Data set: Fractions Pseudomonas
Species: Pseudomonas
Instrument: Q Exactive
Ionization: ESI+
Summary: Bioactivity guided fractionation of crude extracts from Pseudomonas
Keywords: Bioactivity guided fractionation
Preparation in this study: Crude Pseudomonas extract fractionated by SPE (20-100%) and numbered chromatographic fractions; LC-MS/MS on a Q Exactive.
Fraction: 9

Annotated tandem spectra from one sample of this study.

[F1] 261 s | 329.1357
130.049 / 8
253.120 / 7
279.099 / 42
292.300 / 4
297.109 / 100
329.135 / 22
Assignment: Composition C17H22NaO5+; not identified further. Another ion of the same compound would help confirm this. Confidence 0.91.
Assigned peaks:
  m/z 329.135 C17H22NaO5+ (precursor)
  m/z 297.109 C16H18NaO4+ (CH4O lost)
  m/z 253.120 C15H18NaO2+ (C2H4O3 lost)

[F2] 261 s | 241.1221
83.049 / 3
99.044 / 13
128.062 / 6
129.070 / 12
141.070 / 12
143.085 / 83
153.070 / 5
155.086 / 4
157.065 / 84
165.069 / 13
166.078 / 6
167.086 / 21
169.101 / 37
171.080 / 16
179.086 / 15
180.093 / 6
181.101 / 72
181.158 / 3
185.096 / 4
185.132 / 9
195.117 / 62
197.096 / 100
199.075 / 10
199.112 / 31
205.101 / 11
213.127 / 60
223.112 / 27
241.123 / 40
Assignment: Composition C16H17O2+; not identified further. Confidence 1.00.
Assigned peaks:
  m/z 241.123 C16H17O2+ (precursor)
  m/z 223.112 C16H15O+ (H2O lost)
  m/z 213.127 C15H17O+ (CO lost)
  m/z 205.101 C16H13+ (2 H2O lost)
  m/z 199.112 C14H15O+ (C2H2O lost)
  m/z 199.075 C13H11O2+ (C3H6 lost)
  m/z 197.096 C14H13O+ (C2H4O lost)
  m/z 195.117 C15H15+ (CH2O2 lost)
  m/z 185.132 C14H17+ (C2O2 lost)
  m/z 181.101 C14H13+ (C2H4O2 lost)
  m/z 179.086 C14H11+ (C2H6O2 lost)
  m/z 171.080 C12H11O+ (C4H6O lost)
  m/z 169.101 C13H13+ (C3H4O2 lost)
  m/z 167.086 C13H11+ (C3H6O2 lost)
  m/z 165.069 C13H9+ (C3H8O2 lost)
  m/z 157.065 C11H9O+ (C5H8O lost)
  m/z 155.086 C12H11+ (C4H6O2 lost)
  m/z 153.070 C12H9+ (C4H8O2 lost)
  m/z 143.085 C11H11+ (C5H6O2 lost)
  m/z 141.070 C11H9+ (C5H8O2 lost)
  m/z 129.070 C10H9+ (C6H8O2 lost)
  m/z 99.044 C5H7O2+ (C11H10 lost)

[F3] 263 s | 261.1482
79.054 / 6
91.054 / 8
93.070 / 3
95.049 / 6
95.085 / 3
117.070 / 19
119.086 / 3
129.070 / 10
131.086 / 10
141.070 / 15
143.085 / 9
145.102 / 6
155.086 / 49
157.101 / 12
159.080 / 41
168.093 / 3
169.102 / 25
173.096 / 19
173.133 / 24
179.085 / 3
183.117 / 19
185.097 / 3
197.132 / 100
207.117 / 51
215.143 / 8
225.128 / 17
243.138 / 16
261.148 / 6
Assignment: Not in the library, but it fragments like Damsin (C=C1C(=O)OC2C1CCC(C)C1CCC(=O)C12C) offset by +12.0000 = +C. That gives C16H20O3 ([M+H]+). The formula is firmer than the structure.
Assigned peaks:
  m/z 261.148 C16H21O3+ (precursor)
  m/z 243.138 C16H19O2+ (H2O lost)
  m/z 225.128 C16H17O+ (2 H2O lost)
  m/z 215.143 C15H19O+ (CH2O2 lost)
  m/z 207.117 C16H15+ (3 H2O lost)
  m/z 197.132 C15H17+ (CH2O2 + H2O lost)
  m/z 185.097 C13H13O+ (C3H8O2 lost)
  m/z 183.117 C14H15+ (C2H6O3 lost)
  m/z 173.133 C13H17+ (C3H4O3 lost)
  m/z 173.096 C12H13O+ (C4H8O2 lost)
  m/z 169.102 C13H13+ (C3H8O3 lost)
  m/z 159.080 C11H11O+ (C5H10O2 lost)
  m/z 157.101 C12H13+ (C4H8O3 lost)
  m/z 155.086 C12H11+ (C4H10O3 lost)
  m/z 145.102 C11H13+ (C5H8O3 lost)
  m/z 143.085 C11H11+ (C5H10O3 lost)
  m/z 141.070 C11H9+ (C5H12O3 lost)
  m/z 131.086 C10H11+ (C6H10O3 lost)
  m/z 129.070 C10H9+ (C6H12O3 lost)
  m/z 119.086 C9H11+ (C7H10O3 lost)
  m/z 117.070 C9H9+ (C7H12O3 lost)
  m/z 95.085 C7H11+ (C9H10O3 lost)
  m/z 93.070 C7H9+ (C9H12O3 lost)
  m/z 91.054 C7H7+ (C9H14O3 lost)
  m/z 79.054 C6H7+ (C10H14O3 lost)

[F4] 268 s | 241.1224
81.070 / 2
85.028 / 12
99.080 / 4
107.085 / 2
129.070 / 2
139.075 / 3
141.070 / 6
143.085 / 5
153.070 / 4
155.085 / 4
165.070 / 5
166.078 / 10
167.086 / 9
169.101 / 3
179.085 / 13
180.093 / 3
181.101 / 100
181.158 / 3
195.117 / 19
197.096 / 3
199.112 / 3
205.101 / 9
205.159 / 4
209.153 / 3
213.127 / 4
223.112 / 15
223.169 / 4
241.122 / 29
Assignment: Composition C16H17O2+; not identified further. Confidence 1.00.
Assigned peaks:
  m/z 241.122 C16H17O2+ (precursor)
  m/z 223.112 C16H15O+ (H2O lost)
  m/z 205.101 C16H13+ (2 H2O lost)
  m/z 195.117 C15H15+ (CH2O2 lost)
  m/z 181.101 C14H13+ (C2H4O2 lost)
  m/z 179.085 C14H11+ (C2H6O2 lost)
  m/z 167.086 C13H11+ (C3H6O2 lost)
  m/z 166.078 C13H10+•
  m/z 165.070 C13H9+ (C3H8O2 lost)
  m/z 153.070 C12H9+ (C4H8O2 lost)
  m/z 143.085 C11H11+ (C5H6O2 lost)
  m/z 141.070 C11H9+ (C5H8O2 lost)
  m/z 99.080 C6H11O+ (C10H6O lost)
  m/z 85.028 C4H5O2+ (C12H12 lost)

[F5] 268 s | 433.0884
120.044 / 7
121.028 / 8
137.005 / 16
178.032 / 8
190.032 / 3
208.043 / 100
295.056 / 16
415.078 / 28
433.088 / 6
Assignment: C20H21N2O5S2+; most likely C20H20N2O5S2 as [M+H]+. No structure assigned. Likely class: Phenols. Confidence 0.98.
Assigned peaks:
  m/z 433.088 C20H21N2O5S2+ (precursor)
  m/z 415.078 C20H19N2O4S2+ (H2O lost)
  m/z 295.056 C13H15N2O2S2+ (C7H6O3 lost)
  m/z 208.043 C10H10NO2S+
  m/z 178.032 C9H8NOS+
  m/z 137.005 C7H5OS+
  m/z 121.028 C7H5O2+
  m/z 120.044 C7H6NO+

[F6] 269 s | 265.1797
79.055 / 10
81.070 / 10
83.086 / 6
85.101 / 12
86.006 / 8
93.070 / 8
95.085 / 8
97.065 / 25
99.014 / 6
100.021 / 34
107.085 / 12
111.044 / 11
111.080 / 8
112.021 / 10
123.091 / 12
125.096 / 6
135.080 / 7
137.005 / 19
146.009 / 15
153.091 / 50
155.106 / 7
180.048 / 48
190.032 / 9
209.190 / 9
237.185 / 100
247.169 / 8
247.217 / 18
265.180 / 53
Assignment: Composition C16H25O3+; not identified further. Confidence 0.97.
Assigned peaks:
  m/z 265.180 C16H25O3+ (precursor)
  m/z 247.169 C16H23O2+ (H2O lost)
  m/z 237.185 C15H25O2+ (CO lost)
  m/z 209.190 C14H25O+ (C2O2 lost)
  m/z 155.106 C9H15O2+ (C7H10O lost)
  m/z 153.091 C9H13O2+ (C7H12O lost)
  m/z 135.080 C9H11O+ (C7H14O2 lost)
  m/z 125.096 C8H13O+ (C8H12O2 lost)
  m/z 111.080 C7H11O+ (C9H14O2 lost)
  m/z 111.044 C6H7O2+ (C10H18O lost)
  m/z 107.085 C8H11+ (C8H14O3 lost)
  m/z 97.065 C6H9O+ (C10H16O2 lost)
  m/z 95.085 C7H11+ (C9H14O3 lost)
  m/z 93.070 C7H9+ (C9H16O3 lost)
  m/z 85.101 C6H13+ (C10H12O3 lost)
  m/z 83.086 C6H11+ (C10H14O3 lost)
  m/z 81.070 C6H9+ (C10H16O3 lost)
  m/z 79.055 C6H7+ (C10H18O3 lost)

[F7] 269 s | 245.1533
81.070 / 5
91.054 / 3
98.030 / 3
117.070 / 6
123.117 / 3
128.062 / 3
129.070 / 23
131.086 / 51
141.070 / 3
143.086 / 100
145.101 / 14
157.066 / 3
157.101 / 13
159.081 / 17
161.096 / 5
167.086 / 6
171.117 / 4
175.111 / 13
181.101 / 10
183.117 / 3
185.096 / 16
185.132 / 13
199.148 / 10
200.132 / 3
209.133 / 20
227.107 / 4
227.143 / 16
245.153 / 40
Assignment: Composition C16H21O2+; not identified further. Confidence 1.00.
Assigned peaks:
  m/z 245.153 C16H21O2+ (precursor)
  m/z 227.143 C16H19O+ (H2O lost)
  m/z 209.133 C16H17+ (2 H2O lost)
  m/z 199.148 C15H19+ (CH2O2 lost)
  m/z 185.132 C14H17+ (C2H4O2 lost)
  m/z 185.096 C13H13O+ (C3H8O lost)
  m/z 181.101 C14H13+ (C2H8O2 lost)
  m/z 175.111 C12H15O+ (C4H6O lost)
  m/z 167.086 C13H11+ (C3H10O2 lost)
  m/z 161.096 C11H13O+ (C5H8O lost)
  m/z 159.081 C11H11O+ (C5H10O lost)
  m/z 157.101 C12H13+ (C4H8O2 lost)
  m/z 145.101 C11H13+ (C5H8O2 lost)
  m/z 143.086 C11H11+ (C5H10O2 lost)
  m/z 131.086 C10H11+ (C6H10O2 lost)
  m/z 129.070 C10H9+ (C6H12O2 lost)
  m/z 117.070 C9H9+ (C7H12O2 lost)
  m/z 81.070 C6H9+ (C10H12O2 lost)

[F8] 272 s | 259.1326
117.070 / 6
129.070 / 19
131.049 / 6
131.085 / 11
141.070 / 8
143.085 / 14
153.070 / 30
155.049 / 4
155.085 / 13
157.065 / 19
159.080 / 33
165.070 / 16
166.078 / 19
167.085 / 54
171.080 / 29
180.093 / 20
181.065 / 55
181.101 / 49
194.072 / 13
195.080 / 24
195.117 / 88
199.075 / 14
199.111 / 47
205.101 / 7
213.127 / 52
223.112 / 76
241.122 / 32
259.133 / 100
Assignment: Composition C16H19O3+; not identified further. Confidence 0.99.
Assigned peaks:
  m/z 259.133 C16H19O3+ (precursor)
  m/z 241.122 C16H17O2+ (H2O lost)
  m/z 223.112 C16H15O+ (2 H2O lost)
  m/z 213.127 C15H17O+ (CH2O2 lost)
  m/z 205.101 C16H13+ (3 H2O lost)
  m/z 199.111 C14H15O+ (C2H4O2 lost)
  m/z 199.075 C13H11O2+ (C3H8O lost)
  m/z 195.117 C15H15+ (CH2O2 + H2O lost)
  m/z 195.080 C14H11O+ (C2H8O2 lost)
  m/z 194.072 C14H10O+•
  m/z 181.101 C14H13+ (C2H6O3 lost)
  m/z 181.065 C13H9O+ (C3H10O2 lost)
  m/z 180.093 C14H12+•
  m/z 171.080 C12H11O+ (C4H8O2 lost)
  m/z 167.085 C13H11+ (C3H8O3 lost)
  m/z 166.078 C13H10+•
  m/z 165.070 C13H9+ (C3H10O3 lost)
  m/z 159.080 C11H11O+ (C5H8O2 lost)
  m/z 157.065 C11H9O+ (C5H10O2 lost)
  m/z 155.085 C12H11+ (C4H8O3 lost)
  m/z 155.049 C11H7O+ (C5H12O2 lost)
  m/z 153.070 C12H9+ (C4H10O3 lost)
  m/z 143.085 C11H11+ (C5H8O3 lost)
  m/z 141.070 C11H9+ (C5H10O3 lost)
  m/z 131.085 C10H11+ (C6H8O3 lost)
  m/z 131.049 C9H7O+ (C7H12O2 lost)
  m/z 129.070 C10H9+ (C6H10O3 lost)
  m/z 117.070 C9H9+ (C7H10O3 lost)

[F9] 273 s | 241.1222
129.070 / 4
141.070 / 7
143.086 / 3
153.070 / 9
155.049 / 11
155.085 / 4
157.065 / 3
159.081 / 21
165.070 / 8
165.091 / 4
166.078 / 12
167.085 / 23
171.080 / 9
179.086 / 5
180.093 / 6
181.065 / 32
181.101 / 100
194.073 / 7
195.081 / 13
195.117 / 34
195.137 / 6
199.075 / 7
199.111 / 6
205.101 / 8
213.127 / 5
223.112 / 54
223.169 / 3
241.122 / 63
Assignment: Composition C16H17O2+; not identified further. Confidence 1.00. May be an in-source fragment of F8.
Assigned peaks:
  m/z 241.122 C16H17O2+ (precursor)
  m/z 223.112 C16H15O+ (H2O lost)
  m/z 213.127 C15H17O+ (CO lost)
  m/z 205.101 C16H13+ (2 H2O lost)
  m/z 199.111 C14H15O+ (C2H2O lost)
  m/z 199.075 C13H11O2+ (C3H6 lost)
  m/z 195.117 C15H15+ (CH2O2 lost)
  m/z 195.081 C14H11O+ (C2H6O lost)
  m/z 181.101 C14H13+ (C2H4O2 lost)
  m/z 181.065 C13H9O+ (C3H8O lost)
  m/z 179.086 C14H11+ (C2H6O2 lost)
  m/z 171.080 C12H11O+ (C4H6O lost)
  m/z 167.085 C13H11+ (C3H6O2 lost)
  m/z 166.078 C13H10+•
  m/z 165.070 C13H9+ (C3H8O2 lost)
  m/z 159.081 C11H11O+ (C5H6O lost)
  m/z 155.049 C11H7O+ (C5H10O lost)
  m/z 153.070 C12H9+ (C4H8O2 lost)
  m/z 141.070 C11H9+ (C5H8O2 lost)
  m/z 129.070 C10H9+ (C6H8O2 lost)

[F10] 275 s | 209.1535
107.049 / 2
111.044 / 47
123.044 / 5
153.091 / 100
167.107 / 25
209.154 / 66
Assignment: Composition C13H21O2+; not identified further. Confidence 0.99.
Assigned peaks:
  m/z 209.154 C13H21O2+ (precursor)
  m/z 167.107 C10H15O2+ (C3H6 lost)
  m/z 153.091 C9H13O2+ (C4H8 lost)
  m/z 123.044 C7H7O2+ (C6H14 lost)
  m/z 111.044 C6H7O2+ (C7H14 lost)

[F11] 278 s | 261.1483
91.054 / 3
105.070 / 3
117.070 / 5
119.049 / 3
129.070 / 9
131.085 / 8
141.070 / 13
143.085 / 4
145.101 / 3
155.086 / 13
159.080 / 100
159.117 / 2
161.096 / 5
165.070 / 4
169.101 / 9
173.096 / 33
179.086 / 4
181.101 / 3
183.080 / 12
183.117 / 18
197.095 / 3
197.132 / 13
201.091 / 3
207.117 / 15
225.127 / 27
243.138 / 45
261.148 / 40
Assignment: Composition C16H21O3+; not identified further. Confidence 1.00.
Assigned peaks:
  m/z 261.148 C16H21O3+ (precursor)
  m/z 243.138 C16H19O2+ (H2O lost)
  m/z 225.127 C16H17O+ (2 H2O lost)
  m/z 207.117 C16H15+ (3 H2O lost)
  m/z 197.132 C15H17+ (CH2O2 + H2O lost)
  m/z 183.117 C14H15+ (C2H6O3 lost)
  m/z 183.080 C13H11O+ (C3H10O2 lost)
  m/z 179.086 C14H11+ (C2H10O3 lost)
  m/z 173.096 C12H13O+ (C4H8O2 lost)
  m/z 169.101 C13H13+ (C3H8O3 lost)
  m/z 161.096 C11H13O+ (C5H8O2 lost)
  m/z 159.080 C11H11O+ (C5H10O2 lost)
  m/z 155.086 C12H11+ (C4H10O3 lost)
  m/z 141.070 C11H9+ (C5H12O3 lost)
  m/z 131.085 C10H11+ (C6H10O3 lost)
  m/z 129.070 C10H9+ (C6H12O3 lost)
  m/z 117.070 C9H9+ (C7H12O3 lost)

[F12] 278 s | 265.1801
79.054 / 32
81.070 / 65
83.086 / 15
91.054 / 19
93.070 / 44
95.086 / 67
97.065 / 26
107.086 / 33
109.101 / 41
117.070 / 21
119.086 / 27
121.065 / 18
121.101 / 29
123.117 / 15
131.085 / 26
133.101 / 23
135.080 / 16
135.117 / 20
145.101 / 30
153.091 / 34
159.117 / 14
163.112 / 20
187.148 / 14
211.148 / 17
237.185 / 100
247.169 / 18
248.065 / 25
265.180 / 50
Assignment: Composition C16H25O3+; not identified further. Confidence 0.99.
Assigned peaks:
  m/z 265.180 C16H25O3+ (precursor)
  m/z 247.169 C16H23O2+ (H2O lost)
  m/z 237.185 C15H25O2+ (CO lost)
  m/z 211.148 C16H19+ (3 H2O lost)
  m/z 187.148 C14H19+ (C2H6O3 lost)
  m/z 163.112 C11H15O+ (C5H10O2 lost)
  m/z 159.117 C12H15+ (C4H10O3 lost)
  m/z 153.091 C9H13O2+ (C7H12O lost)
  m/z 145.101 C11H13+ (C5H12O3 lost)
  m/z 135.117 C10H15+ (C6H10O3 lost)
  m/z 135.080 C9H11O+ (C7H14O2 lost)
  m/z 133.101 C10H13+ (C6H12O3 lost)
  m/z 131.085 C10H11+ (C6H14O3 lost)
  m/z 123.117 C9H15+ (C7H10O3 lost)
  m/z 121.101 C9H13+ (C7H12O3 lost)
  m/z 121.065 C8H9O+ (C8H16O2 lost)
  m/z 119.086 C9H11+ (C7H14O3 lost)
  m/z 117.070 C9H9+ (C7H16O3 lost)
  m/z 109.101 C8H13+ (C8H12O3 lost)
  m/z 107.086 C8H11+ (C8H14O3 lost)
  m/z 97.065 C6H9O+ (C10H16O2 lost)
  m/z 95.086 C7H11+ (C9H14O3 lost)
  m/z 93.070 C7H9+ (C9H16O3 lost)
  m/z 91.054 C7H7+ (C9H18O3 lost)
  m/z 83.086 C6H11+ (C10H14O3 lost)
  m/z 81.070 C6H9+ (C10H16O3 lost)
  m/z 79.054 C6H7+ (C10H18O3 lost)

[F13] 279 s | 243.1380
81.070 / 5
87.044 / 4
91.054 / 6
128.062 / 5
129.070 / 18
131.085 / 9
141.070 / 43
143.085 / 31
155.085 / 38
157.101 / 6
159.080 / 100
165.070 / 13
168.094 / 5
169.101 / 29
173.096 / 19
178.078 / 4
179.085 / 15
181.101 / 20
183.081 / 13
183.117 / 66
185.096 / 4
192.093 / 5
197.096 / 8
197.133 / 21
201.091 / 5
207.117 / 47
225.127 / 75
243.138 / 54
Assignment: Composition C16H19O2+; not identified further. Confidence 1.00. Possibly an in-source product of F11.
Assigned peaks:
  m/z 243.138 C16H19O2+ (precursor)
  m/z 225.127 C16H17O+ (H2O lost)
  m/z 207.117 C16H15+ (2 H2O lost)
  m/z 201.091 C13H13O2+ (C3H6 lost)
  m/z 197.133 C15H17+ (CH2O2 lost)
  m/z 197.096 C14H13O+ (C2H6O lost)
  m/z 183.117 C14H15+ (C2H4O2 lost)
  m/z 181.101 C14H13+ (C2H6O2 lost)
  m/z 179.085 C14H11+ (C2H8O2 lost)
  m/z 173.096 C12H13O+ (C4H6O lost)
  m/z 169.101 C13H13+ (C3H6O2 lost)
  m/z 165.070 C13H9+ (C3H10O2 lost)
  m/z 159.080 C11H11O+ (C5H8O lost)
  m/z 157.101 C12H13+ (C4H6O2 lost)
  m/z 155.085 C12H11+ (C4H8O2 lost)
  m/z 143.085 C11H11+ (C5H8O2 lost)
  m/z 141.070 C11H9+ (C5H10O2 lost)
  m/z 131.085 C10H11+ (C6H8O2 lost)
  m/z 129.070 C10H9+ (C6H10O2 lost)
  m/z 91.054 C7H7+ (C9H12O2 lost)
  m/z 87.044 C4H7O2+ (C12H12 lost)
  m/z 81.070 C6H9+ (C10H10O2 lost)

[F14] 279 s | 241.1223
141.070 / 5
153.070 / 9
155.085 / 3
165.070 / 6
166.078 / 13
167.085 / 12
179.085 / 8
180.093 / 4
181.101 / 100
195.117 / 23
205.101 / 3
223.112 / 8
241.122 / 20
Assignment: Composition C16H17O2+; not identified further. Confidence 1.00.
Assigned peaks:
  m/z 241.122 C16H17O2+ (precursor)
  m/z 223.112 C16H15O+ (H2O lost)
  m/z 195.117 C15H15+ (CH2O2 lost)
  m/z 181.101 C14H13+ (C2H4O2 lost)
  m/z 179.085 C14H11+ (C2H6O2 lost)
  m/z 167.085 C13H11+ (C3H6O2 lost)
  m/z 166.078 C13H10+•
  m/z 165.070 C13H9+ (C3H8O2 lost)
  m/z 153.070 C12H9+ (C4H8O2 lost)
  m/z 141.070 C11H9+ (C5H8O2 lost)

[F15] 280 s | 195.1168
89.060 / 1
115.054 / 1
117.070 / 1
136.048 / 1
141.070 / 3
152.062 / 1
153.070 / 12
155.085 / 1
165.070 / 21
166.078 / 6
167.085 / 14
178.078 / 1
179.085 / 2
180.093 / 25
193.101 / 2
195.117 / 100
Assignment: Composition C15H15+; not identified further. Confidence 1.00.
Assigned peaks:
  m/z 195.117 C15H15+ (precursor)
  m/z 180.093 C14H12+•
  m/z 179.085 C14H11+ (CH4 lost)
  m/z 167.085 C13H11+ (C2H4 lost)
  m/z 166.078 C13H10+•
  m/z 165.070 C13H9+ (C2H6 lost)
  m/z 153.070 C12H9+ (C3H6 lost)
  m/z 141.070 C11H9+ (C4H6 lost)

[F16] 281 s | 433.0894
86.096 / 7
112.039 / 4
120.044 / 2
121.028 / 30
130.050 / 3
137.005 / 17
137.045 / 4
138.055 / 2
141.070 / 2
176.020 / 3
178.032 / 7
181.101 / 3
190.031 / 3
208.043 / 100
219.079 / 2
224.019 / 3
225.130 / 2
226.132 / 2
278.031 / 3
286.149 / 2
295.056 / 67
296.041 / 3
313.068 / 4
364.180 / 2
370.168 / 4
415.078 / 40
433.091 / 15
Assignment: C20H21N2O5S2+; most likely C20H20N2O5S2 as [M+H]+. No structure assigned. Likely class: Phenols. Confidence 0.94.
Assigned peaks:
  m/z 433.091 C20H21N2O5S2+ (precursor)
  m/z 415.078 C20H19N2O4S2+ (H2O lost)
  m/z 313.068 C13H17N2O3S2+ (C7H4O2 lost)
  m/z 295.056 C13H15N2O2S2+ (C7H6O3 lost)
  m/z 208.043 C10H10NO2S+
  m/z 178.032 C9H8NOS+
  m/z 137.005 C7H5OS+
  m/z 121.028 C7H5O2+
  m/z 86.096 C5H12N+

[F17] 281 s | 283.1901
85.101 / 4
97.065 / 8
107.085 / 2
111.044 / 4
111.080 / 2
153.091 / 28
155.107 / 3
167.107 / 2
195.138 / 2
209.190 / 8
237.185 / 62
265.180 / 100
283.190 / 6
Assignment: C16H27O4+; most likely C16H26O4 as [M+H]+. No structure assigned. Confidence 1.00.
Assigned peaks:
  m/z 283.190 C16H27O4+ (precursor)
  m/z 265.180 C16H25O3+ (H2O lost)
  m/z 237.185 C15H25O2+ (CH2O2 lost)
  m/z 209.190 C14H25O+ (C2H2O3 lost)
  m/z 153.091 C9H13O2+ (C7H14O2 lost)
  m/z 97.065 C6H9O+ (C10H18O3 lost)
  m/z 85.101 C6H13+ (C10H14O4 lost)

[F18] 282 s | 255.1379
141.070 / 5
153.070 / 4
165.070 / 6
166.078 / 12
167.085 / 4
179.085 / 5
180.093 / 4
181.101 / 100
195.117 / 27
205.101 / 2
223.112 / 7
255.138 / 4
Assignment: Composition C17H19O2+; not identified further. Confidence 0.98.
Assigned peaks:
  m/z 255.138 C17H19O2+ (precursor)
  m/z 223.112 C16H15O+ (CH4O lost)
  m/z 195.117 C15H15+ (C2H4O2 lost)
  m/z 181.101 C14H13+ (C3H6O2 lost)
  m/z 179.085 C14H11+ (C3H8O2 lost)
  m/z 166.078 C13H10+•
  m/z 165.070 C13H9+ (C4H10O2 lost)
  m/z 141.070 C11H9+ (C6H10O2 lost)

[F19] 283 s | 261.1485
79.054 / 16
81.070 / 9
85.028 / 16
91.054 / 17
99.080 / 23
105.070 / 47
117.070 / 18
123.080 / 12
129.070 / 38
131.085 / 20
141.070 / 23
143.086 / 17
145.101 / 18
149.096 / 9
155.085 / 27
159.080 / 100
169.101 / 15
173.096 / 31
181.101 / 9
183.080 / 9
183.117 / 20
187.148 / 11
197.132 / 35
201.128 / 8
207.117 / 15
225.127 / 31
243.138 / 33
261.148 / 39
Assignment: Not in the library, but it fragments like Damsin (C=C1C(=O)OC2C1CCC(C)C1CCC(=O)C12C) offset by +12.0000 = +C. Formula C16H20O3, [M+H]+. The scaffold is a hypothesis.
Assigned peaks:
  m/z 261.148 C16H21O3+ (precursor)
  m/z 243.138 C16H19O2+ (H2O lost)
  m/z 225.127 C16H17O+ (2 H2O lost)
  m/z 207.117 C16H15+ (3 H2O lost)
  m/z 201.128 C14H17O+ (C2H4O2 lost)
  m/z 197.132 C15H17+ (CH2O2 + H2O lost)
  m/z 187.148 C14H19+ (C2H2O3 lost)
  m/z 183.117 C14H15+ (C2H6O3 lost)
  m/z 183.080 C13H11O+ (C3H10O2 lost)
  m/z 181.101 C14H13+ (C2H8O3 lost)
  m/z 173.096 C12H13O+ (C4H8O2 lost)
  m/z 169.101 C13H13+ (C3H8O3 lost)
  m/z 159.080 C11H11O+ (C5H10O2 lost)
  m/z 155.085 C12H11+ (C4H10O3 lost)
  m/z 149.096 C10H13O+ (C6H8O2 lost)
  m/z 145.101 C11H13+ (C5H8O3 lost)
  m/z 143.086 C11H11+ (C5H10O3 lost)
  m/z 141.070 C11H9+ (C5H12O3 lost)
  m/z 131.085 C10H11+ (C6H10O3 lost)
  m/z 129.070 C10H9+ (C6H12O3 lost)
  m/z 123.080 C8H11O+ (C8H10O2 lost)
  m/z 117.070 C9H9+ (C7H12O3 lost)
  m/z 105.070 C8H9+ (C8H12O3 lost)
  m/z 91.054 C7H7+ (C9H14O3 lost)
  m/z 81.070 C6H9+ (C10H12O3 lost)
  m/z 79.054 C6H7+ (C10H14O3 lost)

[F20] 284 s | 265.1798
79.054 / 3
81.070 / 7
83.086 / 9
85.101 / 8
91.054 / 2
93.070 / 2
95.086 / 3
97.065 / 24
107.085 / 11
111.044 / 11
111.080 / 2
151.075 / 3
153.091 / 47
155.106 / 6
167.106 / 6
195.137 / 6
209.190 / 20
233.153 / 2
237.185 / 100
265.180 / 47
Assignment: Composition C16H25O3+; not identified further. Confidence 0.96.
Assigned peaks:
  m/z 265.180 C16H25O3+ (precursor)
  m/z 237.185 C15H25O2+ (CO lost)
  m/z 209.190 C14H25O+ (C2O2 lost)
  m/z 195.137 C12H19O2+ (C4H6O lost)
  m/z 167.106 C10H15O2+ (C6H10O lost)
  m/z 155.106 C9H15O2+ (C7H10O lost)
  m/z 153.091 C9H13O2+ (C7H12O lost)
  m/z 111.044 C6H7O2+ (C10H18O lost)
  m/z 107.085 C8H11+ (C8H14O3 lost)
  m/z 97.065 C6H9O+ (C10H16O2 lost)
  m/z 85.101 C6H13+ (C10H12O3 lost)
  m/z 83.086 C6H11+ (C10H14O3 lost)
  m/z 81.070 C6H9+ (C10H16O3 lost)
